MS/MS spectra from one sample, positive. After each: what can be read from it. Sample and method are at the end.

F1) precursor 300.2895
[95.0851, 7%][C7H11+]  [161.0969, 8%]  [205.0479, 7%]  [210.1053, 7%]  [238.0504, 7%]  [252.2706, 21%][C17H34N+]  [265.2577, 8%]  [282.1506, 7%]  [282.2362, 6%]  [282.2812, 100%][C18H36NO+]  [283.2754, 13%]  [284.2899, 15%]  [291.3582, 11%]  [296.1402, 9%]
-> Ion formula C18H38NO2+; adduct and structure open. RT 7.1 min.

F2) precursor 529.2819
[86.0995, 8%]  [136.0787, 8%]  [145.0988, 10%]  [159.1174, 10%][C12H15+]  [197.0826, 37%]  [237.1626, 8%][C18H21+]  [269.1903, 9%]  [353.2447, 8%][C24H33O2+]  [393.2856, 14%]  [395.2971, 28%]  [411.2916, 14%]  [413.3044, 100%][C24H45O3S+]  [414.3086, 17%]  [431.3141, 9%][C27H43O4+]
-> Ion formula C27H45O8S+; adduct and structure open. Likely class: Steroids and steroid derivatives. RT 5.7 min.

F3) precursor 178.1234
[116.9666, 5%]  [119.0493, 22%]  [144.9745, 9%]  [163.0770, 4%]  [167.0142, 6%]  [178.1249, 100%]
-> Unassigned. RT 9.4 min.

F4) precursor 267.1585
[110.0726, 18%]  [135.1126, 11%]  [145.1003, 10%][C11H13+]  [165.0913, 10%][C10H13O2+]  [177.1162, 9%]  [180.1129, 27%]  [185.1360, 9%]  [189.1077, 9%]  [192.0918, 10%]  [193.0851, 26%][C11H13O3+]  [203.1431, 100%][C14H19O+]  [231.1369, 17%][C15H19O2+]  [239.1825, 13%]  [248.0865, 11%]
-> Ion formula C15H23O4+; adduct and structure open. RT 4.4 min.

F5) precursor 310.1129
[84.0436, 20%][C4H6NO+]  [120.0396, 18%]  [135.1159, 20%][C10H15+]  [150.0591, 19%]  [160.0462, 21%]  [176.0899, 18%][C7H14NO4+]  [182.0465, 18%][C8H8NO4+]  [197.0507, 34%]  [256.0788, 25%]  [265.2548, 18%]  [274.0898, 100%][C11H16NO7+]  [275.1010, 75%]  [292.1029, 47%][C11H18NO8+]  [293.1041, 20%]
-> C11H20NO9+; most likely C11H19NO9 as [M+H]+. No structure assigned. RT 12.0 min.
Ranked candidates for C11H19NO9 [M+H]+: Aceneuramic acid, CC(=O)NC(C(O)CC(=O)C(=O)O)C(O)C(O)C(O)CO (0.25); N-acetylneuraminate, CC(=O)NC1C(O)CC(O)(C(=O)O)OC1C(O)C(O)CO (0.09); CC(=O)NC(C(O)C(O)CO)C1OC(O)(C(=O)O)CC1O (0.08); CC(=O)NC1C(O)CC2(OC1C(O)C(O)CO)OC2(O)O (0.05); other (0.53)

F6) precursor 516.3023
[86.0964, 8%][C5H12N+]  [173.1295, 19%][C8H17N2O2+]  [201.1251, 16%]  [203.1033, 100%][C8H15N2O4+]  [204.1071, 9%]  [314.2059, 8%]  [316.1869, 8%][C14H26N3O5+]  [516.3036, 25%][C23H42N5O8+ (precursor)]
-> C23H42N5O8+; most likely C23H41N5O8 as [M+H]+. No structure assigned. Likely class: Polypeptides. RT 2.8 min.

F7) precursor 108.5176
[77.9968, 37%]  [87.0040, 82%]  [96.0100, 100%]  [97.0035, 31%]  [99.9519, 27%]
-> Unassigned. RT 7.4 min.

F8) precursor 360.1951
[86.0965, 43%][C5H12N+]  [104.0532, 28%][C4H10NS+]  [106.0642, 24%][C7H8N+]  [116.0693, 23%][C5H10NO2+]  [120.0803, 14%][C8H10N+]  [129.1030, 13%][C6H13N2O+]  [160.0437, 62%][C6H10NO2S+]  [199.1824, 30%][C11H23N2O+]  [201.1045, 13%][C9H17N2OS+]  [227.1771, 25%][C12H23N2O2+]  [229.1002, 15%][C10H17N2O2S+]  [229.1530, 100%][C11H21N2O3+]  [358.2394, 12%]  [360.1931, 60%][C16H30N3O4S+ (precursor)]
-> C16H30N3O4S+; most likely C16H29N3O4S as [M+H]+. No structure assigned. RT 3.0 min.

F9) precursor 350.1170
[106.0650, 27%][C7H8N+]  [114.0379, 15%][C5H8NS+]  [160.0434, 100%][C6H10NO2S+]  [161.0457, 8%]  [162.0398, 5%]  [201.0663, 4%][C11H9N2O2+]  [333.0917, 9%][C16H17N2O4S+]
-> Ion formula C16H20N3O4S+; adduct and structure open. Likely class: Lactams. RT 3.9 min.

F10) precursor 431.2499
[86.0958, 68%][C5H12N+]  [159.0756, 22%][C6H11N2O3+]  [173.1299, 15%][C8H17N2O2+]  [187.1466, 21%][C14H19+]  [201.1228, 46%][C9H17N2O3+]  [203.1395, 50%][C9H19N2O3+]  [215.1403, 72%][C10H19N2O3+]  [216.1383, 14%][C14H18NO+]  [229.1189, 39%][C10H17N2O4+]  [229.1557, 46%][C11H21N2O3+]  [300.1556, 31%][C13H22N3O5+]  [342.2054, 22%]  [429.2750, 23%]  [431.2473, 100%][C19H35N4O7+ (precursor)]
-> C19H35N4O7+; most likely C19H34N4O7 as [M+H]+. No structure assigned. RT 2.6 min.

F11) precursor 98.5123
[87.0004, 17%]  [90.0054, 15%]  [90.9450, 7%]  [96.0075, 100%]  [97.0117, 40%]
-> Unassigned. RT 5.5 min.

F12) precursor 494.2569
[126.0226, 23%][C2H8NO3S+]  [197.1329, 8%][C15H17+]  [208.0665, 10%]  [209.1329, 30%][C16H17+]  [333.2212, 21%]  [337.2498, 9%][C24H33O+]  [351.2317, 23%]  [458.2400, 10%][C26H36NO4S+]  [462.2674, 28%]  [476.2470, 100%][C26H38NO5S+]  [477.2469, 21%]  [478.2535, 12%]  [480.2780, 13%]  [494.2586, 57%][C26H40NO6S+ (precursor)]
-> Tentative composition C26H40NO6S+. RT 4.3 min.

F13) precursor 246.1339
[86.0975, 100%][C5H12N+]  [87.0451, 16%][C4H7O2+]  [106.0622, 17%]  [111.0781, 17%]  [115.0382, 48%][C5H7O3+]  [132.1035, 71%][C6H14NO2+]  [146.1165, 48%][C7H16NO2+]  [182.1167, 54%][C10H16NO2+]  [200.1302, 60%][C10H18NO3+]  [210.0677, 19%]  [210.1129, 38%][C11H16NO3+]  [228.1265, 92%]  [229.1193, 17%]  [246.1318, 74%][C11H20NO5+ (precursor)]
-> C11H20NO5+; most likely C11H19NO5 as [M+H]+. No structure assigned. Likely class: Carboxylic acids and derivatives. RT 2.7 min.
Ranked candidates for C11H19NO5 [M+H]+: 2-(4-carboxybutanoylamino)-3-methylpentanoic acid, CCC(C)C(NC(=O)CCCC(=O)O)C(=O)O (0.10); 2-(4-carboxybutanoylamino)-4-methylpentanoic acid, CC(C)CC(NC(=O)CCCC(=O)O)C(=O)O (0.06); other (0.84)

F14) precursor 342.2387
[86.0962, 54%][C5H12N+]  [110.0718, 10%][C5H8N3+]  [116.0715, 60%][C5H10NO2+]  [129.1011, 10%][C6H13N2O+]  [130.0492, 8%][C5H8NO3+]  [130.0852, 7%][C6H12NO2+]  [160.0448, 11%]  [197.1269, 11%][C10H17N2O2+]  [199.1755, 8%]  [211.1474, 11%][C16H19+]  [227.1749, 19%][C12H23N2O2+]  [229.1562, 100%]  [230.1595, 8%]  [342.2373, 59%][C17H32N3O4+ (precursor)]
-> C17H32N3O4+; most likely C17H31N3O4 as [M+H]+. No structure assigned. RT 2.6 min.

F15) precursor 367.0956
[105.0340, 15%][C7H5O+]  [114.0373, 7%][C5H8NS+]  [128.0532, 8%][C6H10NS+]  [160.0430, 100%][C6H10NO2S+]  [161.0462, 8%]  [162.0427, 4%]  [174.0583, 8%][C7H12NO2S+]  [277.1015, 5%][C14H17N2O2S+]  [323.1071, 25%][C15H19N2O4S+]  [349.0854, 10%][C16H17N2O5S+]  [367.0965, 29%][C16H19N2O6S+ (precursor)]
-> C16H19N2O6S+; most likely C16H18N2O6S as [M+H]+. No structure assigned. RT 3.2 min.
Ranked candidates for C16H18N2O6S [M+H]+: CC1(C)SC(C(NC(=O)C(=O)c2ccccc2)C(=O)O)NC1C(=O)O (in silico) (0.15); CC1(C)SC(C(=O)C(NC(=O)c2ccccc2)C(=O)O)NC1C(=O)O (in silico) (0.06); other (0.79)

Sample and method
Source: Mus musculus
Mass spectrometer: maXis
Study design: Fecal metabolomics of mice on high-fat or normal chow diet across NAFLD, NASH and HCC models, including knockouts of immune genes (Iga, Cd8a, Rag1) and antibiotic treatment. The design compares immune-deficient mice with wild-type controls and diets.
Strain: C57Bl/6
Method: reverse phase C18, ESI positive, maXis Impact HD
Time: 11 months
Extract: ethanol-water (9:1)
Antibiotics: ampicillin, vancomycin, neomycin, metronidazole
Treatment: high-fat diet
Material: feces
Health: NASH, obesity, HCC,CD8KO, ABX
Genotype: Cd8a knockout
Project: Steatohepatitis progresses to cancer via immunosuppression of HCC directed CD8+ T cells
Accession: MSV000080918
